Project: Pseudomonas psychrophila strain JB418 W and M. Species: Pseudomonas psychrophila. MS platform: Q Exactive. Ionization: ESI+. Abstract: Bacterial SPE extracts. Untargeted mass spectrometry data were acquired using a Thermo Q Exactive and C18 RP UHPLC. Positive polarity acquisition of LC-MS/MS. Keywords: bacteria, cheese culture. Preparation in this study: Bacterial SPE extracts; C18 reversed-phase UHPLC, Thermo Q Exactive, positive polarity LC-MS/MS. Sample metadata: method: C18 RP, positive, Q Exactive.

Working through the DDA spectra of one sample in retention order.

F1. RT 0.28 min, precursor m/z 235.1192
70.0655 116 C4H8N+
82.0527 24
110.0713 306 C5H8N3+
138.0663 20 C6H8N3O+
162.1027 79 C9H12N3+
166.0612 64 C7H8N3O2+
190.0976 10 C10H12N3O+
207.1241 54 C10H15N4O+
217.1087 24 C11H13N4O+
235.1191 999 C11H15N4O2+ precursor
Result: C11H14N4O2, seen as [M+H]+. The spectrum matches Cyclo(his-pro), O=C1NC(Cc2cnc[nH]2)C(=O)N2CCCC12 (MSI level 2). Compound class: Organic acids and derivatives > Carboxylic acids and derivatives.

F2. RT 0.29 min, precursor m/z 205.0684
60.0813 164
85.0286 999 C4H5O2+
86.0319 61
144.1020 35
145.0496 141 C6H9O4+
205.0685 427 C6H14NaO6+ precursor
Result: Mannitol, OCC(O)C(O)C(O)C(O)CO or a close isomer (C6H14O6, [M+Na]+). Likely class: Organooxygen compounds.
Ranked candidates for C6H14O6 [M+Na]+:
  Mannitol, OCC(O)C(O)C(O)C(O)CO 93%
  something else 7%

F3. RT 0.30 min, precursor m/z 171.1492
55.0548 54 C4H7+
58.0657 884 C3H8N+
79.0544 27
82.0653 33
96.0808 183 C6H10N+
113.1074 91 C6H13N2+
114.0914 91 C6H12NO+
153.1387 90 C9H17N2+
154.1227 214 C9H16NO+
171.1493 999 C9H19N2O+ precursor
Result: Ion C9H19N2O+, likely [M+H]+ of C9H18N2O; structure open.
Ranked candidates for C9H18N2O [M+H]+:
  CC1(C)CC(=NO)CC(C)(C)N1 38%
  something else 62%

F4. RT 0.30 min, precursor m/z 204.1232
60.0813 158 C3H10N+
85.0286 999 C4H5O2+
144.1020 33
145.0496 140 C6H9O4+
204.1232 329 C9H18NO4+ precursor
Result: Composition C9H18NO4+; not identified further. Likely class: Carboxylic acids and derivatives.

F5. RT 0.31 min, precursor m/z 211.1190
70.0655 10 C4H8N+
81.0449 101 C4H5N2+
110.0713 25 C5H8N3+
122.0713 137 C6H8N3+
123.0798 9
139.0979 169 C6H11N4+
140.0820 27 C6H10N3O+
149.0820 10 C7H9N4+
165.1136 102 C8H13N4+
211.1191 999 C9H15N4O2+ precursor
Result: Ion C9H15N4O2+, likely [M+H]+ of C9H14N4O2; structure open. Likely class: Diazines.
Ranked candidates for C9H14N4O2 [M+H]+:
  Cc1ncc(CNC(=O)C(C)O)c(N)n1 (in silico) 19%
  something else 81%

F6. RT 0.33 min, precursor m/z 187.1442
58.0656 571 C3H8N+
70.0655 170 C4H8N+
82.0653 30 C5H8N+
88.0758 139 C4H10NO+
98.0964 56 C6H12N+
112.0757 61 C6H10NO+
124.1121 47 C8H14N+
151.1230 57 C9H15N2+
169.1333 113 C9H17N2O+
187.1441 999 C9H19N2O2+ precursor
Result: Composition C9H19N2O2+; not identified further.

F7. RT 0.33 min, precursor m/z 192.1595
55.9349 81
59.0497 65 C3H7O+
98.0965 299 C6H12N+
116.1070 113 C6H14NO+
128.9507 129
133.0647 68
146.9615 72
156.1384 266 C9H18NO+
174.1490 861 C9H20NO2+
192.1595 999 C9H22NO3+ precursor
Result: C9H21NO3, [M+H]+: Triisopropanolamine or an isomer (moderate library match). CC(O)CN(CC(C)O)CC(C)O

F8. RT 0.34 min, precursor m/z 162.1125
60.0813 244 C3H10N+
70.0654 19 C4H8N+
84.9598 25
85.0284 60 C4H5O2+
102.0632 31
102.0912 61 C5H12NO+
103.0390 297 C4H7O3+
116.0528 26
128.9509 36
162.1128 999 C7H16NO3+ precursor
Result: Composition C7H16NO3+; not identified further.

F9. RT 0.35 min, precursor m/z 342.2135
60.0562 121
70.0655 327 C4H8N+
112.0871 101 C5H10N3+
114.1026 104 C5H12N3+
129.1025 87 C6H13N2O+
140.1070 999 C8H14NO+
142.1224 85 C8H16NO+
245.1614 532 C10H21N4O3+
307.1760 145 C15H23N4O3+
342.2141 817 C15H28N5O4+ precursor
Result: Ion C15H28N5O4+, likely [M+H]+ of C15H27N5O4; structure open. Likely class: Carboxylic acids and derivatives.

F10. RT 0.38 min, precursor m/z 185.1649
58.0656 421 C3H8N+
59.0497 77 C3H7O+
70.0655 304 C4H8N+
72.0811 36 C4H10N+
81.0701 29 C6H9+
112.0758 613 C6H10NO+
123.1169 445 C9H15+
168.1384 159 C10H18NO+
175.1190 70
185.1649 999 C10H21N2O+ precursor
Result: Composition C10H21N2O+; not identified further.

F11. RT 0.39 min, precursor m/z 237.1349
70.0655 299 C4H8N+
71.0688 149
110.0713 999 C5H8N3+
111.0747 430
163.1064 214
164.1188 138 C9H14N3+
166.0612 264 C7H8N3O2+
208.1278 137
209.1405 179 C10H17N4O+
237.1333 741 C11H17N4O2+ precursor
Result: Composition C11H17N4O2+; not identified further. Likely class: Carboxylic acids and derivatives.

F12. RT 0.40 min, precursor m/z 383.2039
110.0713 543 C5H8N3+
156.0770 121 C6H10N3O2+
166.0611 193 C7H8N3O2+
176.0819 248 C9H10N3O+
221.1034 616 C10H13N4O2+
249.0983 999 C11H13N4O3+
250.0807 159 C9H10N6O3+•
267.1089 992 C11H15N4O4+
348.1666 120 C16H22N5O4+
366.1771 304 C16H24N5O5+
Result: Ion C16H27N6O5+, likely [M+H]+ of C16H26N6O5; structure open. Likely class: Polypeptides.
Ranked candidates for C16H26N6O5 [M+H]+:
  CC(C)C(NC(=O)C(Cc1cnc[nH]1)NC(=O)C(N)CCC(=O)O)C(N)=O (in silico) 22%
  something else 78%

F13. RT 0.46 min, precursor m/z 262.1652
60.0813 113 C3H10N+
85.0286 999 C4H5O2+
103.0392 41 C4H7O3+
144.1020 36
145.0497 184 C6H9O4+
185.0807 33
203.0924 36
208.8832 89
226.8938 89
262.1653 735 C12H24NO5+ precursor
Result: acylcarnitine; CAR 5:0;O; C12H23NO5; [M+H]+.

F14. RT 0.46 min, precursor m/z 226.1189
70.0655 555 C4H8N+
84.0446 93 C4H6NO+
84.0811 89 C5H10N+
90.9768 317
125.0710 163 C6H9N2O+
181.0973 372 C9H13N2O2+
203.9383 64
208.9440 67
209.0923 999 C10H13N2O3+
209.1283 56
Result: Ion C10H16N3O3+, likely [M+H]+ of C10H15N3O3; structure open. Likely class: Carboxylic acids and derivatives.
Ranked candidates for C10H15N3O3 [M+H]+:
  NC(=O)CCC1NC(=O)C2CCCN2C1=O (in silico) 20%
  NC(=O)C1CCC(=O)N2CCCC2C(=O)N1 4%
  NC(=O)C1CCCN1C(=O)C1CCC(=O)N1 3%
  something else 73%

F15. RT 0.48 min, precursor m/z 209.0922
70.0655 999 C4H8N+
84.0446 291 C4H6NO+
122.0715 97
149.0600 77 C9H9O2+
149.0825 60
167.0930 218
181.0972 541 C9H13N2O2+
185.9285 75
203.9387 131
209.0913 314 C10H13N2O3+ precursor
Result: Composition C10H13N2O3+; not identified further. Likely class: Carboxylic acids and derivatives.
Ranked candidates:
  1,7-diazatricyclo[7.3.0.03,7]dodecane-2,6,8-trione, O=C1C2CCC(=O)N2C(=O)C2CCCN12 as [M+H]+ 21%
  Cyclo(Pro-Glu), O=C(O)CCC1NC(=O)C2CCCN2C1=O as [M+H-H2O]+ 10%
  PyroGlu-Pro, O=C1CCC(C(=O)N2CCCC2C(=O)O)N1 as [M+H-H2O]+ 6%
  something else 63%

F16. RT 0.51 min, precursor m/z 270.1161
58.0657 115 C3H8N+
60.0813 88 C3H10N+
84.9599 106
147.0806 894 C10H11O+
148.0840 37
203.0795 34
211.0425 999 C10H11O3S+
212.0458 51
270.1161 808 C13H20NO3S+ precursor
Result: Composition C13H20NO3S+; not identified further.

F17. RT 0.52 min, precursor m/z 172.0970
55.0548 62 C4H7+
58.0657 170 C3H8N+
81.0337 120 C5H5O+
86.0602 153 C4H8NO+
112.0758 108 C6H10NO+
126.0914 676 C7H12NO+
130.9666 68
148.9772 159
154.0864 206 C8H12NO2+
172.0969 999 C8H14NO3+ precursor
Result: Composition C8H14NO3+; not identified further.

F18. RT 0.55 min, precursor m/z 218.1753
56.0500 58 C3H6N+
78.0552 58 C2H8NO2+
85.0286 109 C4H5O2+
118.0863 200 C5H12NO2+
142.1228 999 C8H16NO+
143.1264 36
218.1753 547 C11H24NO3+ precursor
Result: Composition C11H24NO3+; not identified further.

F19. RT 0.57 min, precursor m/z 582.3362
70.0655 876 C4H8N+
72.0810 193 C4H10N+
112.0872 213 C5H10N3+
127.0866 875 C6H11N2O+
155.0816 999 C7H11N2O2+
169.1080 136 C7H13N4O+
169.1342 166 C9H17N2O+
173.0921 146 C7H13N2O3+
254.1489 133 C10H18N6O2+•
582.3362 708 C25H44N9O7+ precursor
Result: Ion C25H44N9O7+, likely [M+H]+ of C25H43N9O7; structure open. Likely class: Polypeptides.

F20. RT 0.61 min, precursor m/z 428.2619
70.0655 130 C4H8N+
72.0811 277 C4H10N+
115.0864 89 C5H11N2O+
116.0707 127 C5H10NO2+
173.0923 296 C7H13N2O3+
197.1289 79 C10H17N2O2+
239.1505 416 C11H19N4O2+
256.1776 143 C11H22N5O2+
312.1665 136 C13H22N5O4+
428.2619 999 C18H34N7O5+ precursor
Result: Ion C18H34N7O5+, likely [M+H]+ of C18H33N7O5; structure open. Likely class: Polypeptides.
Ranked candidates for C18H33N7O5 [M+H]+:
  CC(C)C(N)C(=O)NC(CCCNC(=N)N)C(=O)NCC(=O)N1CCCC1C(=O)O (in silico) 17%
  something else 83%

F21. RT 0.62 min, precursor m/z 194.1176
58.0656 92 C3H8N+
59.0497 16 C3H7O+
84.9599 18
91.0542 37 C7H7+
94.0653 289 C6H8N+
107.0490 13 C7H7O+
135.0441 312 C8H7O2+
136.0477 10
194.1179 999 C11H16NO2+ precursor
Result: Composition C11H16NO2+; not identified further.
Ranked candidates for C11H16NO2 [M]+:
  (4-carboxyphenyl)methyl-trimethylazanium, C[N+](C)(C)Cc1ccc(C(=O)O)cc1 18%
  (3-carboxyphenyl)methyl-trimethylazanium, C[N+](C)(C)Cc1cccc(C(=O)O)c1 4%
  something else 78%

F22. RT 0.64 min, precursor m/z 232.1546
60.0813 99 C3H10N+
85.0286 999 C4H5O2+
173.0810 188 C8H13O4+
232.1546 313 C11H22NO4+ precursor
Result: CAR 4:0, C11H21NO4, [M+H]+; acylcarnitine by its class-specific fragments.

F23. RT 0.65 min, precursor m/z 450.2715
72.0811 522 C4H10N+
84.0809 340 C5H10N+
120.0808 839 C8H10N+
129.1024 572 C6H13N2O+
147.1128 284 C6H15N2O2+
186.1240 260 C8H16N3O2+
204.1342 999 C8H18N3O3+
219.1498 447 C13H19N2O+
351.2032 238 C17H27N4O4+
450.2711 635 C22H36N5O5+ precursor
Result: Ion C22H36N5O5+, likely [M+H]+ of C22H35N5O5; structure open. Likely class: Polypeptides.
Ranked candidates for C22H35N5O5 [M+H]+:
  CC(C)C(N)C(=O)NC(Cc1ccccc1)C(=O)NCC(=O)NC(CCCCN)C(=O)O (in silico) 22%
  something else 78%

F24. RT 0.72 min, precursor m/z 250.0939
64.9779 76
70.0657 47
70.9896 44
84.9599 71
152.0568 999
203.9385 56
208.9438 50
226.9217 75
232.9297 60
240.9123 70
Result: No confident match or formula.

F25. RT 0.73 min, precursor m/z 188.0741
74.0604 42 C3H8NO+
112.0996 55
114.0915 51 C6H12NO+
140.0529 117 C7H10NS+
152.0528 47 C8H10NS+
170.0636 999 C8H12NOS+
171.0671 38
188.0741 105 C8H14NO2S+ precursor
Result: Composition C8H14NO2S+; not identified further. Likely class: Azoles.

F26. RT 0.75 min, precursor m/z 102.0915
56.9653 20
57.0340 26 C3H5O+
57.0704 442 C4H9+
60.0449 94 C2H6NO+
67.0546 28 C5H7+
73.0525 27
84.0810 112 C5H10N+
84.9599 99
85.0650 77 C5H9O+
102.0915 999 C5H12NO+ precursor
Result: Composition C5H12NO+; not identified further.

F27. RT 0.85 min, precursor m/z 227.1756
64.9779 39
69.0702 36 C5H9+
79.0545 20 C6H7+
90.9767 116
96.0808 224 C6H10N+
113.1074 36 C6H13N2+
114.0914 151 C6H12NO+
209.1649 196 C12H21N2O+
210.1674 13
227.1755 999 C12H23N2O2+ precursor
Result: Composition C12H23N2O2+; not identified further.

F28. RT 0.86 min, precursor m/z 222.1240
84.9599 88
114.0551 336 C5H8NO2+
166.1340 440 C9H16N3+
177.1024 322 C10H13N2O+
178.1101 210 C10H14N2O+•
178.1348 62 C10H16N3+
179.1180 404 C10H15N2O+
194.1290 999 C10H16N3O+
195.1326 54
222.1245 698 C11H16N3O2+ precursor
Result: Tentative composition C11H16N3O2+.

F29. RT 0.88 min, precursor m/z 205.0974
84.9597 53
85.0285 45
118.0651 133 C8H8N+
132.0808 63 C9H10N+
144.0809 160 C10H10N+
146.0600 799 C9H8NO+
159.0916 112 C10H11N2+
170.0600 58 C11H8NO+
188.0707 999 C11H10NO2+
205.0948 87
Result: Tryptophan, C11H12N2O2, [M+H]+, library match (level 2). SMILES NC(Cc1c[nH]c2ccccc12)C(=O)O The spectrum does not separate it from O=C(O)CNCc1c[nH]c2ccccc12. (Organoheterocyclic compounds / Indoles and derivatives)

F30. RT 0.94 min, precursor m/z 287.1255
80.8864 37
91.8661 63
134.0596 213 C8H8NO+
136.0618 849 C5H6N5+
144.1784 41
152.0707 999 C8H10NO2+
227.1391 56
243.0705 42
269.1143 90 C13H13N6O+
287.1246 371 C13H15N6O2+ precursor
Result: Ion C13H15N6O2+, likely [M+H]+ of C13H14N6O2; structure open. Likely class: Imidazopyrimidines.
Ranked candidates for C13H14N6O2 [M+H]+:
  Cc1ncc(CO)c(CNc2ncnc3nc[nH]c23)c1O (in silico) 14%
  something else 86%

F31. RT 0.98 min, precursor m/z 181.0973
56.0500 45 C3H6N+
70.0655 574 C4H8N+
153.1023 999 C8H13N2O+
154.1059 34
177.0055 33
181.0972 428 C9H13N2O2+ precursor
Result: Composition C9H13N2O2+; not identified further. Likely class: Carboxylic acids and derivatives.

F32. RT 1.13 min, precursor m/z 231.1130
84.0445 381 C4H6NO+
84.9600 180
85.0286 183 C4H5O2+
114.0915 255
119.0727 67
120.0809 999 C8H10N+
174.9005 81
186.0916 430 C12H12NO+
192.9109 168
231.1168 151
Result: Composition C13H15N2O2+; not identified further.
Ranked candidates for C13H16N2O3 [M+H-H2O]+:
  4-amino-5-(2,3-dihydroindol-1-yl)-5-oxopentanoic acid, NC(CCC(=O)O)C(=O)N1CCc2ccccc21 21%
  something else 79%

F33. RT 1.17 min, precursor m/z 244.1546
60.0814 49 C3H10N+
67.0548 37
83.0493 127 C5H7O+
85.0285 999 C4H5O2+
101.0599 56 C5H9O2+
114.0914 525 C6H12NO+
115.0948 48
181.0974 42
185.0807 249 C9H13O4+
244.1532 150 C12H22NO4+ precursor
Result: CAR 5:1, C12H21NO4, [M+H]+; acylcarnitine by its class-specific fragments.

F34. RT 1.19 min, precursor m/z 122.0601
53.9396 74
60.9869 57
72.9374 59
78.9973 75
79.0545 633 C6H7+
95.0492 76 C6H7O+
97.0077 342
104.0089 60
105.0336 999 C7H5O+
122.0601 822 C7H8NO+ precursor
Result: Composition C7H8NO+; not identified further. Likely class: Benzene and substituted derivatives.

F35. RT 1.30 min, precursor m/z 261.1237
70.0655 999 C4H8N+
90.9479 98
107.0492 476 C7H7O+
136.0758 720 C8H10NO+
155.0815 200 C7H11N2O2+
191.9716 155
204.0081 210
205.9877 119
233.1289 138 C13H17N2O2+
261.1237 907 C14H17N2O3+ precursor
Result: Formula C14H16N2O3, ion [M+H]+. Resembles cyclo(tyrosyl-prolyl) (O=C1C(Cc2ccc(O)cc2)N=C(O)C2CCCN12) but not peak for peak; possibly an isomer. Belongs to Organic acids and derivatives > Carboxylic acids and derivatives.

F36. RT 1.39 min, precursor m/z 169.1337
70.0655 999 C4H8N+
98.0603 166 C5H8NO+
98.0966 379 C6H12N+
109.0650 278 C7H9O+
123.0803 211 C8H11O+
124.1124 734 C8H14N+
128.9714 222
141.1387 244 C8H17N2+
146.9818 294
169.1341 316 C9H17N2O+ precursor
Result: Composition C9H17N2O+; not identified further.

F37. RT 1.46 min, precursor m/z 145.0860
55.9349 85
56.9653 76
57.0340 621 C3H5O+
71.0495 999 C4H7O+
89.0598 428 C4H9O2+
90.9480 51
97.0079 39
122.0193 777
136.0518 45
145.0859 445 C7H13O3+ precursor
Result: Composition C7H13O3+; not identified further.
Ranked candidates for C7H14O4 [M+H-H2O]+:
  1-butyrylglycerol, CCCC(=O)OCC(O)CO 46%
  3,3-dihydroxypropyl butanoate, CCCC(=O)OCCC(O)O 4%
  2,3-dihydroxypropyl 2-methylpropanoate, CC(C)C(=O)OCC(O)CO 3%
  something else 47%

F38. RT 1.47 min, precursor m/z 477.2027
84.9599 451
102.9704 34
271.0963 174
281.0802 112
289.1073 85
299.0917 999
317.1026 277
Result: No confident match or formula.
